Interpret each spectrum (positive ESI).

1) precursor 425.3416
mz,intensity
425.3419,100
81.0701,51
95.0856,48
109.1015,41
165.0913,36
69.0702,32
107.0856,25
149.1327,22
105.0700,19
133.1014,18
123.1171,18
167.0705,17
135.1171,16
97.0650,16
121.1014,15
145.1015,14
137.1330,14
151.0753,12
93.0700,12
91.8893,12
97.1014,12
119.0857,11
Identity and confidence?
Ion formula C29H45O2+; adduct and structure open. Eluted at 7.3 min.
Candidates, with the chance of each: 0.26 alpha-Tocotrienol, CC(C)=CCCC(C)=CCCC(C)=CCCC1(C)CCc2c(C)c(O)c(C)c(C)c2O1 as [M+H]+; 0.06 CC(C)=CCCC(C)=CCCC(C)=CCCC1=CC(=O)OC2(CC(C)CCC2C(C)C)O1 as [M+H-H2O]+; 0.68 not listed
Peaks: 69.0702 C5H9+; 81.0701 C6H9+; 93.0700 C7H9+; 95.0856 C7H11+; 97.0650 C6H9O+; 97.1014 C7H13+; 105.0700 C8H9+; 107.0856 C8H11+; 109.1015 C8H13+; 119.0857 C9H11+; 121.1014 C9H13+; 123.1171 C9H15+; 133.1014 C10H13+; 135.1171 C10H15+; 137.1330 C10H17+; 145.1015 C11H13+; 149.1327 C11H17+; 151.0753 C9H11O2+; 165.0913 C10H13O2+; 425.3419 precursor

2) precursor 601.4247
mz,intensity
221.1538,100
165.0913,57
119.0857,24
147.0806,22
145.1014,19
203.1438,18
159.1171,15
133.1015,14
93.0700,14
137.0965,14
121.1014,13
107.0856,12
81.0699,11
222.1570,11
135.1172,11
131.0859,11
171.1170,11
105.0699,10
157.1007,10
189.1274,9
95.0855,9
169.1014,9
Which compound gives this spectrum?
Ion formula C40H57O4+; adduct and structure open. Eluted at 7.1 min.
Peaks: 81.0699 C6H9+; 93.0700 C7H9+; 95.0855 C7H11+; 105.0699 C8H9+; 107.0856 C8H11+; 119.0857 C9H11+; 121.1014 C9H13+; 131.0859 C10H11+; 133.1015 C10H13+; 135.1172 C10H15+; 137.0965 C9H13O+; 145.1014 C11H13+; 147.0806 C10H11O+; 157.1007 C12H13+; 159.1171 C12H15+; 165.0913 C10H13O2+; 169.1014 C13H13+; 171.1170 C13H15+; 189.1274 C13H17O+; 203.1438 C14H19O+; 221.1538 C14H21O2+

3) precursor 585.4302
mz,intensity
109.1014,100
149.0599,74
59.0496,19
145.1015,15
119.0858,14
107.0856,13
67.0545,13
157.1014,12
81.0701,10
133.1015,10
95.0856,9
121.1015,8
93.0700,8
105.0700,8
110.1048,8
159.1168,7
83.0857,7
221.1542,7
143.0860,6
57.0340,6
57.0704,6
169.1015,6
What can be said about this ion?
Ion formula C40H57O3+; adduct and structure open. Likely class: Prenol lipids. Eluted at 7.1 min.
Peaks: 57.0340 C3H5O+; 57.0704 C4H9+; 59.0496 C3H7O+; 67.0545 C5H7+; 81.0701 C6H9+; 83.0857 C6H11+; 93.0700 C7H9+; 95.0856 C7H11+; 105.0700 C8H9+; 107.0856 C8H11+; 109.1014 C8H13+; 119.0858 C9H11+; 121.1015 C9H13+; 133.1015 C10H13+; 143.0860 C11H11+; 145.1015 C11H13+; 149.0599 C9H9O2+; 157.1014 C12H13+; 159.1168 C12H15+; 169.1015 C13H13+; 221.1542 C14H21O2+

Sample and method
Organism or sample type: Homo sapiens
MS platform: Q Exactive
Study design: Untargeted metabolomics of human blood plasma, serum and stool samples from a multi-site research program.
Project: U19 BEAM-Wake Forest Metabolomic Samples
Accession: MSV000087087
